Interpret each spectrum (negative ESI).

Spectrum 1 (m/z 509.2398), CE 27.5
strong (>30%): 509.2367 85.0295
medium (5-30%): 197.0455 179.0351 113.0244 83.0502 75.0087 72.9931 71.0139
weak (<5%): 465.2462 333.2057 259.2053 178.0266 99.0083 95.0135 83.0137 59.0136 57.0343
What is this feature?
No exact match. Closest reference: Androsterone glucuronide, CC12CCC3C(CCC4CC(OC5OC(C(=O)O)C(O)C(O)C5O)CCC43C)C1CCC2=O ([M-H]- 465.2494), shifted by +43.9898 (+CO2). Formula C26H38O10, [M-H]-. Treat the relationship as a lead only. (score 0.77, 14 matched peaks).
Peak assignments: 509.2367 = C26H37O10- (precursor); 113.0244 = C5H5O3-; 99.0083 = C4H3O3-; 95.0135 = C5H3O2-; 85.0295 = C4H5O2-; 83.0137 = C4H3O2-; 75.0087 = C2H3O3-; 72.9931 = C2HO3-; 71.0139 = C3H3O2-; 59.0136 = C2H3O2-; 57.0343 = C3H5O-

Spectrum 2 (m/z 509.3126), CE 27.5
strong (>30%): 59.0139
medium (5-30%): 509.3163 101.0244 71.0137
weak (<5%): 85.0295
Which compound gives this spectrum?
Ion C28H45O8-, likely [M-H]- of C28H46O8; structure open. Estimated probability 0.90.
Peak assignments: 509.3163 = C28H45O8- (precursor); 101.0244 = C4H5O3-; 85.0295 = C4H5O2-; 71.0137 = C3H3O2-; 59.0139 = C2H3O2-

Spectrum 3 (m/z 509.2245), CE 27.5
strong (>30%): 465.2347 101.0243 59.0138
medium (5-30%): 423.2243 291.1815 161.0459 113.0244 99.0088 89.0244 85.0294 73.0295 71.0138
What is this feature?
Ion formula C22H37O13-; adduct and structure open. Estimated probability 0.99.
Peak assignments: 465.2347 = C21H37O11- (CO2 lost); 423.2243 = C19H35O10- (C3H2O3 lost); 291.1815 = C14H27O6-; 161.0459 = C6H9O5-; 113.0244 = C5H5O3-; 101.0243 = C4H5O3-; 99.0088 = C4H3O3-; 89.0244 = C3H5O3-; 85.0294 = C4H5O2-; 73.0295 = C3H5O2-; 71.0138 = C3H3O2-; 59.0138 = C2H3O2-

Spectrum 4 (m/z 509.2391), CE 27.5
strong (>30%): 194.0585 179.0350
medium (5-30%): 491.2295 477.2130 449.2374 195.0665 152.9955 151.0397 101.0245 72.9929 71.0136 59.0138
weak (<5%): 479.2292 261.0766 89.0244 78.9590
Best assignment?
Ion C26H37O10-, likely [M-H]- of C26H38O10; structure open. Estimated probability 0.97.
Peak assignments: 491.2295 = C26H35O9- (H2O lost); 479.2292 = C25H35O9- (CH2O lost); 477.2130 = C25H33O9- (CH4O lost); 261.0766 = C14H13O5-; 195.0665 = C10H11O4-; 194.0585 = C10H10O4-•; 179.0350 = C9H7O4-; 151.0397 = C8H7O3-; 101.0245 = C4H5O3-; 89.0244 = C3H5O3-; 72.9929 = C2HO3-; 71.0136 = C3H3O2-; 59.0138 = C2H3O2-

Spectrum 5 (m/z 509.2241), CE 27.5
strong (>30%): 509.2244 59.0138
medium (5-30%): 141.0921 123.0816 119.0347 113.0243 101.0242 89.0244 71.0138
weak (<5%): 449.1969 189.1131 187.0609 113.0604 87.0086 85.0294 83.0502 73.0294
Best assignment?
Ion formula C22H37O13-; adduct and structure open. Estimated probability 1.00.
Peak assignments: 509.2244 = C22H37O13- (precursor); 189.1131 = C9H17O4-; 187.0609 = C8H11O5-; 141.0921 = C8H13O2-; 123.0816 = C8H11O-; 119.0347 = C4H7O4-; 113.0604 = C6H9O2-; 113.0243 = C5H5O3-; 101.0242 = C4H5O3-; 89.0244 = C3H5O3-; 87.0086 = C3H3O3-; 85.0294 = C4H5O2-; 83.0502 = C5H7O-; 73.0294 = C3H5O2-; 71.0138 = C3H3O2-; 59.0138 = C2H3O2-

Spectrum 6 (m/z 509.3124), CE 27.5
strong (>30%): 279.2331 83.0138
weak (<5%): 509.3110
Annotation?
Level 4: C28H46O8 | [M-H]-.
Peak assignments: 509.3110 = C28H45O8- (precursor); 279.2331 = C18H31O2-; 83.0138 = C4H3O2-

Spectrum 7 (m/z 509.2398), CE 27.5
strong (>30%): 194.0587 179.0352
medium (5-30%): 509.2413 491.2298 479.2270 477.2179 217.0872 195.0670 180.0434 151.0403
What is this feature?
Ion C26H37O10-, likely [M-H]- of C26H38O10; structure open. Estimated probability 0.98.
Peak assignments: 509.2413 = C26H37O10- (precursor); 491.2298 = C26H35O9- (H2O lost); 479.2270 = C25H35O9- (CH2O lost); 217.0872 = C13H13O3-; 195.0670 = C10H11O4-; 194.0587 = C10H10O4-•; 179.0352 = C9H7O4-; 151.0403 = C8H7O3-

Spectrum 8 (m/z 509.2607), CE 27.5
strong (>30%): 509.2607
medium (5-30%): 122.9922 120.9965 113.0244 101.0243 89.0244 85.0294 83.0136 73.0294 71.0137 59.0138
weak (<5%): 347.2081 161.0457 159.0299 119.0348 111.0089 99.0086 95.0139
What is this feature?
Level 4: C21H38O10 | [M+CH3COO]-.
Peak assignments: 509.2607 = C23H41O12- (precursor); 347.2081 = C17H31O7-; 161.0457 = C6H9O5-; 159.0299 = C6H7O5-; 119.0348 = C4H7O4-; 113.0244 = C5H5O3-; 111.0089 = C5H3O3-; 101.0243 = C4H5O3-; 99.0086 = C4H3O3-; 95.0139 = C5H3O2-; 89.0244 = C3H5O3-; 85.0294 = C4H5O2-; 83.0136 = C4H3O2-; 73.0294 = C3H5O2-; 71.0137 = C3H3O2-; 59.0138 = C2H3O2-

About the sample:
Organism listed for the study: Coptis chinensis
MS platform: Q Exactive
Data set: Reference metabolome of Coptis chinensis, several tissues, redundant spectra removed
